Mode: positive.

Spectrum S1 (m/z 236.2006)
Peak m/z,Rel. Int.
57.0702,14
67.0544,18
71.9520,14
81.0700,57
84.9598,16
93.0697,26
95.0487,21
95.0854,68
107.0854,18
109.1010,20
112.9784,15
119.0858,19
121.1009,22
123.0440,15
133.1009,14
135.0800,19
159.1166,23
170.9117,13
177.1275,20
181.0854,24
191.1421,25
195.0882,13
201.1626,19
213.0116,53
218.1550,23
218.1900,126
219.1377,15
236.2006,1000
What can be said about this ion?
Composition C15H26NO+; not identified further. tR 263 s.
Peak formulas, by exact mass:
  m/z 57.0702 C4H9+
  m/z 67.0544 C5H7+
  m/z 81.0700 C6H9+
  m/z 93.0697 C7H9+
  m/z 95.0487 C6H7O+
  m/z 95.0854 C7H11+
  m/z 107.0854 C8H11+
  m/z 109.1010 C8H13+
  m/z 119.0858 C9H11+
  m/z 121.1009 C9H13+
  m/z 133.1009 C10H13+
  m/z 135.0800 C9H11O+
  m/z 159.1166 C12H15+ loss of C3H11NO
  m/z 177.1275 C12H17O+ loss of C3H9N
  m/z 191.1421 C13H19O+ loss of C2H7N
  m/z 218.1900 C15H24N+ loss of H2O
  m/z 236.2006 precursor

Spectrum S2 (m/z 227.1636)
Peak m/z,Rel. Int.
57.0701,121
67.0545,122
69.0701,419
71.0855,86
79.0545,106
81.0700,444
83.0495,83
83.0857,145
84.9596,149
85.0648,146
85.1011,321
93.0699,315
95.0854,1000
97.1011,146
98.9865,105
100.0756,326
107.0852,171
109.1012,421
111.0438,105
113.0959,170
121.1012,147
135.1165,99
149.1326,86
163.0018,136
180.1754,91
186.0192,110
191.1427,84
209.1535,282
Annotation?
Ion C13H23O3+, likely [M+H]+ of C13H22O3; structure open. tR 264 s.
Peak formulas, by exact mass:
  m/z 57.0701 C4H9+
  m/z 67.0545 C5H7+
  m/z 69.0701 C5H9+
  m/z 71.0855 C5H11+
  m/z 79.0545 C6H7+
  m/z 81.0700 C6H9+
  m/z 83.0495 C5H7O+
  m/z 83.0857 C6H11+
  m/z 85.0648 C5H9O+
  m/z 85.1011 C6H13+
  m/z 93.0699 C7H9+
  m/z 95.0854 C7H11+
  m/z 97.1011 C7H13+
  m/z 107.0852 C8H11+
  m/z 109.1012 C8H13+
  m/z 111.0438 C6H7O2+
  m/z 113.0959 C7H13O+
  m/z 121.1012 C9H13+
  m/z 135.1165 C10H15+ loss of C3H8O3
  m/z 149.1326 C11H17+ loss of C2H6O3
  m/z 191.1427 C13H19O+ loss of 2 H2O
  m/z 209.1535 C13H21O2+ loss of H2O
Candidates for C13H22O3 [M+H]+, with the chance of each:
  4-[(2R)-2-hydroxyoctyl]-2-methyl-2H-furan-5-one, CCCCCCC(O)CC1=CC(C)OC1=O, p=14%
  none of these, p=86%

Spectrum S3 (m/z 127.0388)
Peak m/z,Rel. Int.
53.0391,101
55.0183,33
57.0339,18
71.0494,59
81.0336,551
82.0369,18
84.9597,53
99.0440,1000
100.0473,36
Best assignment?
Composition C6H7O3+; not identified further. tR 265 s.
Peak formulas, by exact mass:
  m/z 53.0391 C4H5+ loss of C2H2O3
  m/z 71.0494 C4H7O+ loss of C2O2
  m/z 81.0336 C5H5O+ loss of CH2O2
  m/z 99.0440 C5H7O2+ loss of CO

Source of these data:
Species: Mus musculus
Acquired on: Q Exactive
Run details: material: serum; method: C18 reverse phase, positive mode, Q Exactive; extract: methanol-water (4:1); treatment: sleep deprivation; strain: C57BL/6N
Project: ONR Primary - plasma
